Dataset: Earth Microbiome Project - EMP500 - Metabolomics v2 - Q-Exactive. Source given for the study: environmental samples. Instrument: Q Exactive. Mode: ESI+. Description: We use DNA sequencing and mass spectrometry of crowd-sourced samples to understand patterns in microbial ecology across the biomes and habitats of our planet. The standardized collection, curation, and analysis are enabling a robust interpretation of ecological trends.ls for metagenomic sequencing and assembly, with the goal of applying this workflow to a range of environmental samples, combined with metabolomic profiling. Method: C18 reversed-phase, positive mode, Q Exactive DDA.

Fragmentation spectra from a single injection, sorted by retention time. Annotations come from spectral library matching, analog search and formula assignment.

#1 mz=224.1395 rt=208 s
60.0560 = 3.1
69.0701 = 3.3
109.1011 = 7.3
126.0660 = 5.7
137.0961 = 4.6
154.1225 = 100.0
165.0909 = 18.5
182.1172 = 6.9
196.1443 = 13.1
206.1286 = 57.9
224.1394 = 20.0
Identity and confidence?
Peaks explained: 206.1286 C11H16N3O+, 196.1443 C10H18N3O+, 182.1172 C10H16NO2+, 165.0909 C10H13O2+, 154.1225 C9H16NO+, 109.1011 C8H13+. C11H18N3O2+; most likely C11H17N3O2 as [M+H]+. No structure assigned. Confidence 0.96.

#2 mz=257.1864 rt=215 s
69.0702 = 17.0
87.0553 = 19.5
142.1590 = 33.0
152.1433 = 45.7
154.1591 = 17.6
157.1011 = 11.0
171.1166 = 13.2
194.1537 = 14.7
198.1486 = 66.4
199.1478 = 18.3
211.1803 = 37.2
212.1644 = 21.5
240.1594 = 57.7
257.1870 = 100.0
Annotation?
Fragments: 240.1594 C13H22NO3+, 198.1486 C11H20NO2+, 152.1433 C10H18N+. C13H25N2O3+; most likely C13H24N2O3 as [M+H]+. No structure assigned. Confidence 0.92.
Ranked candidates for C13H24N2O3 [M+H]+: 0.09 C=CCCCCCCCNC(CC(N)=O)C(=O)O (in silico) | 0.08 CC(C)=CCCC(C)CNC(CC(N)=O)C(=O)O | 0.83 not listed

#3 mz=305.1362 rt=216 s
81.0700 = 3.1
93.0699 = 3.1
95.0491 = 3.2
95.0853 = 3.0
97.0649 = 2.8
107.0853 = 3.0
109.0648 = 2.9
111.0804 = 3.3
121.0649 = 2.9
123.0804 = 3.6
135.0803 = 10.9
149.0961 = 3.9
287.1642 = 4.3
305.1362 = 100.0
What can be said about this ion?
Main product ions: 149.0961 C10H13O+, 135.0803 C9H11O+, 123.0804 C8H11O+, 111.0804 C7H11O+. C15H22NaO5+; most likely C15H22O5 as [M+Na]+. No structure assigned. Confidence 0.96.
Ranked candidates for C15H22O5 [M+Na]+: 0.08 artemisinin, CC1CCC2C(C)C(=O)OC3OC4(C)CCC1C32OO4 | 0.03 Scirpentriol, CC1=CC2OC3C(O)C(O)C(C)(C2(CO)CC1)C31CO1 | 0.03 CC(C=CC1(O)C2(C)COC1(C)CC(O)C2)=CC(=O)O | 0.86 not listed

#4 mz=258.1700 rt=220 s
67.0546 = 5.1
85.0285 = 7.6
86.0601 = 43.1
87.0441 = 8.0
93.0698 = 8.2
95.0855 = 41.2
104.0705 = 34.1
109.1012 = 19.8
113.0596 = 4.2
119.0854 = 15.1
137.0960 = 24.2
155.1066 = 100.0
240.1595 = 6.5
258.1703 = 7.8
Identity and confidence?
Fragment formulas: 155.1066 C9H15O2+, 86.0601 C4H8NO+. C13H24NO4+; most likely C13H23NO4 as [M+H]+. No structure assigned. Confidence 0.88.

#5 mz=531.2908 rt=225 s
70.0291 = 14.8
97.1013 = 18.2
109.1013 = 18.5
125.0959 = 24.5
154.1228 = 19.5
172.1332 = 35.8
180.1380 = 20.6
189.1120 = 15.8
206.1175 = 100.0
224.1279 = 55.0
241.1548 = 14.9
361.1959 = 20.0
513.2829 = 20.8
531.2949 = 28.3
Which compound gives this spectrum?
C25H43N2O10+; most likely C25H42N2O10 as [M+H]+. No structure assigned. Likely class: Carboxylic acids and derivatives. Confidence 0.96.

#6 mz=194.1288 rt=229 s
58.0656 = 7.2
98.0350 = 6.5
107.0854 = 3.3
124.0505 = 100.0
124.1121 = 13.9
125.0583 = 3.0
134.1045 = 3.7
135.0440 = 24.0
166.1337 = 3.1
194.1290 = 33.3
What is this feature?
Peaks explained: 124.1121 C8H14N+, 124.0505 C5H6N3O+, 98.0350 C3H4N3O+, 58.0656 C3H8N+. Ion formula C10H16N3O+; adduct and structure open. Confidence 0.97.

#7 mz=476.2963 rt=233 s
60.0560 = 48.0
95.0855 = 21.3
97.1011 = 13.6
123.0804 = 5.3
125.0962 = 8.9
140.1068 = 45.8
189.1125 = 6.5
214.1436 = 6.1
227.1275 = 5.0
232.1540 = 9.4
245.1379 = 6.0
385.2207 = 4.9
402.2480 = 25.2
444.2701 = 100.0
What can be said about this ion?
Fragments: 444.2701 C21H38N3O7+, 402.2480 C20H36NO7+, 140.1068 C8H14NO+. C22H42N3O8+; most likely C22H41N3O8 as [M+H]+. No structure assigned. Confidence 0.91.

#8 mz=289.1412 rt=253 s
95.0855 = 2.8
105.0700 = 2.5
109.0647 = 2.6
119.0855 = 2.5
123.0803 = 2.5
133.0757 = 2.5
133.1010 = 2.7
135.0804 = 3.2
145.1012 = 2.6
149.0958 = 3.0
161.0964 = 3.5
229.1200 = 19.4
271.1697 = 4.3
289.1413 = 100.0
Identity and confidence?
Assigned ions: 229.1200 C13H18NaO2+, 161.0964 C11H13O+, 149.0958 C10H13O+, 135.0804 C9H11O+, 133.1010 C10H13+, 95.0855 C7H11+. C15H22NaO4+; most likely C15H22O4 as [M+Na]+. No structure assigned. Confidence 0.99.

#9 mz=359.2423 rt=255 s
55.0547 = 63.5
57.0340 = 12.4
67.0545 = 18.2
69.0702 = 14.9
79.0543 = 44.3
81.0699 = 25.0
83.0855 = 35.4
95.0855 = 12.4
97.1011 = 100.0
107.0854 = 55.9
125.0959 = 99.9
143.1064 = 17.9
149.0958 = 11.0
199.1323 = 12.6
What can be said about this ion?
Main product ions: 125.0959 C8H13O+, 97.1011 C7H13+. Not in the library, but it fragments like Bonactin (CCC(O)CC1CCC(C(C)C(=O)OC(C)CC2CCC(C(C)C(=O)O)O2)O1) offset by -42.0106 = -C2H2O. So [M+H]+ of C19H34O6. The link is tentative.

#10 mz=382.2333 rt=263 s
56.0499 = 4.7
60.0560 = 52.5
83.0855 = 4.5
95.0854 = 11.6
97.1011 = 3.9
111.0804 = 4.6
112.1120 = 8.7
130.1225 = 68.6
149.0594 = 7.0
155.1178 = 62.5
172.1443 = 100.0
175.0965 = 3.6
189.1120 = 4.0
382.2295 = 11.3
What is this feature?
Formula C19H31N3O5 ([M+H]+), rings plus double bonds: 6. No structure assigned.

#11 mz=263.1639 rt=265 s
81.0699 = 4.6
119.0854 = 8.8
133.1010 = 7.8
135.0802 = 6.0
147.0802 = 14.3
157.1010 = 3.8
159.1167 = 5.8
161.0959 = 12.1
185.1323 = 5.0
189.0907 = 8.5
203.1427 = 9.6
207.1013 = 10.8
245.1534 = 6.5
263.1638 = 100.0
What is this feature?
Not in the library, but it fragments like Terrecyclic Acid (C=C1C(=O)CC2C3CCC(C(=O)O)C12CC3(C)C) offset by +14.0157 = +CH2. That gives C16H22O3 ([M+H]+). The scaffold is a hypothesis.

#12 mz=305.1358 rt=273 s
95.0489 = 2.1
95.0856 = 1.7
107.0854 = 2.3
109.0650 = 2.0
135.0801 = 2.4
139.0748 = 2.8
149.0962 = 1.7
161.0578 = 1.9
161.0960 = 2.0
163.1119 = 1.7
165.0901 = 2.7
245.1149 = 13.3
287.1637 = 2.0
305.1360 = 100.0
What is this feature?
Assigned ions: 245.1149 C13H18NaO3+, 165.0901 C10H13O2+, 139.0748 C8H11O2+, 135.0801 C9H11O+. C15H22NaO5+; most likely C15H22O5 as [M+Na]+. No structure assigned. Confidence 0.95.

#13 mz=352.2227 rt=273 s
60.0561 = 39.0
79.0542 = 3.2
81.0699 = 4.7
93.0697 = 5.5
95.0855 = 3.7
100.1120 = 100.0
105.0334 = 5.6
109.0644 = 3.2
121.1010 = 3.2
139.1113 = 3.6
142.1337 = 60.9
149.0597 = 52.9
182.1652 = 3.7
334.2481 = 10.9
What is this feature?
C18H30N3O4+; most likely C18H29N3O4 as [M+H]+. No structure assigned. Confidence 0.73.

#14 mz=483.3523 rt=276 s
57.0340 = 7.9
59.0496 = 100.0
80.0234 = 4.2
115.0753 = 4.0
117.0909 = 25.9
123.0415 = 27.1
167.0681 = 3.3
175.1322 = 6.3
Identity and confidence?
Peaks explained: 117.0909 C6H13O2+, 59.0496 C3H7O+. Formula C24H50O9, ion [M+H]+. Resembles PPG (8) (CC(O)COC(C)COC(C)COC(C)COC(C)COC(C)COC(C)COC(C)CO) but not peak for peak; possibly an isomer.

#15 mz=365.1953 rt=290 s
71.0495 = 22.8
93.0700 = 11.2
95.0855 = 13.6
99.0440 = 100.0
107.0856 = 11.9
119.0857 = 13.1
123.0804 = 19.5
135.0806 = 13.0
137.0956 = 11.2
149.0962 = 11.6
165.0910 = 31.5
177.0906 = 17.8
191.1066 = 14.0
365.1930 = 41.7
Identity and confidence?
Ion formula C20H29O6+; adduct and structure open. Another ion of the same compound would help confirm this. Confidence 0.91.

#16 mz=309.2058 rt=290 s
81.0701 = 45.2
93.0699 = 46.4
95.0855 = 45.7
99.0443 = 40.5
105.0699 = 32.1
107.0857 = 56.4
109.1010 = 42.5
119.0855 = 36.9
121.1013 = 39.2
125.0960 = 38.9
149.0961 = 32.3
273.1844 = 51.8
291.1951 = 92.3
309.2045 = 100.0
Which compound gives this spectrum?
Fragments: 291.1951 C18H27O3+, 107.0857 C8H11+, 95.0855 C7H11+, 93.0699 C7H9+. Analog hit: FA 18:3;O2 | [M+H-H2O]+ | delta +15.9949 | +O. That gives C18H29O4+. Treat the relationship as a lead only.

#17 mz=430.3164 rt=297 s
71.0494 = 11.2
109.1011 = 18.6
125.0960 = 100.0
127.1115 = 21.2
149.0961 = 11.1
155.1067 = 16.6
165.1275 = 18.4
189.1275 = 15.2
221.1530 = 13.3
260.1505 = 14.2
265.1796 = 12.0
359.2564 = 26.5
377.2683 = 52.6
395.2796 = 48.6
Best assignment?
Fragment formulas: 395.2796 C23H39O5+, 377.2683 C23H37O4+, 127.1115 C8H15O+, 125.0960 C8H13O+. C23H44NO6+; most likely C23H40O6 as [M+NH4]+. No structure assigned. Confidence 0.90.

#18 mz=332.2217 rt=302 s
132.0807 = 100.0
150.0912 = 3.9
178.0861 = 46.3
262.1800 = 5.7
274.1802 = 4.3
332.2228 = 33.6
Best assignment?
Main product ions: 178.0861 C10H12NO2+, 132.0807 C9H10N+. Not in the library, but it fragments like Phe-C10:0 (CCCCCCCCCC(=O)NC(Cc1ccccc1)C(=O)O) offset by +12.0000 = +C. That gives C20H29NO3 ([M+H]+). The link is tentative.

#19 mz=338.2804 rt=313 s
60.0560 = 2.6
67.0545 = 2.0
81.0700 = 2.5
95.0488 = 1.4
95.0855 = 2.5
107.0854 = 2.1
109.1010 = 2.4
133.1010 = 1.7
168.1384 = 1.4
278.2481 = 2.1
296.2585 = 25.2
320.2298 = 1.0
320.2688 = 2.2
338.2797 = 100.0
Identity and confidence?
Fragments: 320.2688 C19H34N3O+, 296.2585 C18H34NO2+, 109.1010 C8H13+, 107.0854 C8H11+, 95.0855 C7H11+, 81.0700 C6H9+. C19H36N3O2+; most likely C19H35N3O2 as [M+H]+. No structure assigned. Confidence 0.91.
Ranked candidates: 0.41 18-(diaminomethylideneamino)octadeca-9,12-dienoic acid, NC(N)=NCCCCCC=CCC=CCCCCCCCC(=O)O as [M+H]+ | 0.13 CCCCCCCCCCCCC(=CC(=O)O)C1CCNC(N)=N1 as [M+H]+ | 0.05 NC(N)=NCC(=CC(=O)O)CCCCCCCCCCCCCCO as [M+H-H2O]+ | 0.41 not listed

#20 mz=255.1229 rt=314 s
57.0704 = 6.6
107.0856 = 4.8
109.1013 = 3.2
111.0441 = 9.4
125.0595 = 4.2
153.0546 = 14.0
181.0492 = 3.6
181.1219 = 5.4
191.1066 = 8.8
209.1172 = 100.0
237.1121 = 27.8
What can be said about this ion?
Main product ions: 237.1121 C13H17O4+, 209.1172 C12H17O3+. C13H19O5+; most likely C13H18O5 as [M+H]+. No structure assigned. Confidence 0.95.
Ranked candidates for C13H18O5 [M+H]+: 0.26 CC(=O)C(CC(=O)O)C1=C(O)CC(C)(C)CC1=O | 0.22 CC1(C)CC(=O)C(=C(O)CCCC(=O)O)C(=O)C1 | 0.09 CC1(C)CC2(C)CC(=O)C1C(C(=O)O)C2C(=O)O | 0.43 not listed

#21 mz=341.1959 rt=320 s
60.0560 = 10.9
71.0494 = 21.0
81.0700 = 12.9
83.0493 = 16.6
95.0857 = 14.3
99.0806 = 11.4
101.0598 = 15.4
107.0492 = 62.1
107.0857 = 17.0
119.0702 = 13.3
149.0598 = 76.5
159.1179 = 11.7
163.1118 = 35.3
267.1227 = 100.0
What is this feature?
Ion formula C18H29O6+; adduct and structure open. Confidence 0.98.

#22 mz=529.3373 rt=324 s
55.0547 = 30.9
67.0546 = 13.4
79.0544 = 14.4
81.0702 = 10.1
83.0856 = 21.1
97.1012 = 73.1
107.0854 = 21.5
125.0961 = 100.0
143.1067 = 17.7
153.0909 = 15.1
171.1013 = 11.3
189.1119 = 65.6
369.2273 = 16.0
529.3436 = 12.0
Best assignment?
Ion formula probably C28H49O9+. Another ion of the same compound would help confirm this. Confidence 0.81.

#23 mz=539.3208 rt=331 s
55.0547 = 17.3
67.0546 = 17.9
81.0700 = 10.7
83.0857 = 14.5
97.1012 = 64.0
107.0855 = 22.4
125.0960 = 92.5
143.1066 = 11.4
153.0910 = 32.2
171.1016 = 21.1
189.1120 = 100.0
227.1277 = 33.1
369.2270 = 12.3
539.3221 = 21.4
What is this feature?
Ion formula probably C29H47O9+. Another ion of the same compound would help confirm this. Confidence 0.88.

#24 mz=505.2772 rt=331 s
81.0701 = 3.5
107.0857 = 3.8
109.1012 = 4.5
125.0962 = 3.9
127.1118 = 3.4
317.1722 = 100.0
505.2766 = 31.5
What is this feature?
Fragments: 317.1722 C17H26NaO4+, 109.1012 C8H13+. C26H42NaO8+; most likely C26H42O8 as [M+Na]+. No structure assigned. Confidence 0.94.

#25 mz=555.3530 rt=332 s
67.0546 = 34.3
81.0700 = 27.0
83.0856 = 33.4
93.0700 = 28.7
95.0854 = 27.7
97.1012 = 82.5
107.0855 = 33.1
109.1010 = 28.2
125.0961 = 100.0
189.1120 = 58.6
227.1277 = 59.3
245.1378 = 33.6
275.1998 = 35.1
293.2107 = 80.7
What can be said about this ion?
Peaks explained: 293.2107 C18H29O3+, 227.1277 C12H19O4+, 125.0961 C8H13O+, 97.1012 C7H13+. Ion formula probably C30H51O9+. Confidence 0.78.

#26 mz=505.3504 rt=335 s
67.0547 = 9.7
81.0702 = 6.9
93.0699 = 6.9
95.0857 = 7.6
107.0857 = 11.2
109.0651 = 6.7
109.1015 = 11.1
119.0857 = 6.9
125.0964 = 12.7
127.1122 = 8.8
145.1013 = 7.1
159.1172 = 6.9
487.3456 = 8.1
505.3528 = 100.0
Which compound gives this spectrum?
Ion formula C30H49O6+; adduct and structure open. Another ion of the same compound would help confirm this. Confidence 0.92.

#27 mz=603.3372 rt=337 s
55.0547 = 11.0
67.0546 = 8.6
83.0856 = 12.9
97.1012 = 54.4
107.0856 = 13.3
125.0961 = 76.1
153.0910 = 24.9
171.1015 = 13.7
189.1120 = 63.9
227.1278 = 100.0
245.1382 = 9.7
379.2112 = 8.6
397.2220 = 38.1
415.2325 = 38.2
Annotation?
Ion formula C30H51O12+; adduct and structure open. Confidence 0.97.

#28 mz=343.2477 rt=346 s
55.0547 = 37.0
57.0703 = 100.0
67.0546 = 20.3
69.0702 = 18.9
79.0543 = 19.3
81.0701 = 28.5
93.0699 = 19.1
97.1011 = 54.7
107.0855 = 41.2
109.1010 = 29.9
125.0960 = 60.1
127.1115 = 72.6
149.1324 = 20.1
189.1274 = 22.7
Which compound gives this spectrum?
Fragments: 127.1115 C8H15O+, 125.0960 C8H13O+, 97.1011 C7H13+, 57.0703 C4H9+. Ion formula C19H35O5+; adduct and structure open. Confidence 1.00.

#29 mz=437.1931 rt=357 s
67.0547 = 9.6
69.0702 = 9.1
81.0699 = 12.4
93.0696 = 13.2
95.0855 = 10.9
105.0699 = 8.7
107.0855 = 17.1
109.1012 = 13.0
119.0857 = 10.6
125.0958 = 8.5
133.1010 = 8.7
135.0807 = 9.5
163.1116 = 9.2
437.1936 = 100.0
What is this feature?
Fragments: 109.1012 C8H13+, 107.0855 C8H11+, 93.0696 C7H9+. Level 3: related to the [M+K]+ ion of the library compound, CC(=O)OC1C(O)C(C)(O)C(C=CC(=O)O)C2(C)CCCC(C)(C)C12, with +C2H4O (+44.0262 Da). That gives C21H34O7 ([M+K]+). The formula is firmer than the structure.

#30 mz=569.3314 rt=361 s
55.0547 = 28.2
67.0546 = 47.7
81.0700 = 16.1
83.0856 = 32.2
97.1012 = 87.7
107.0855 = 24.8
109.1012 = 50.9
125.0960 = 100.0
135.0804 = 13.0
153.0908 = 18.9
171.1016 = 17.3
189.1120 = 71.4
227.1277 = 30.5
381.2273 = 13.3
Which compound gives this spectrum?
Peaks explained: 189.1120 C9H17O4+, 125.0960 C8H13O+, 97.1012 C7H13+. Formula only (level 4): ion C30H49O10+; adduct uncertain.
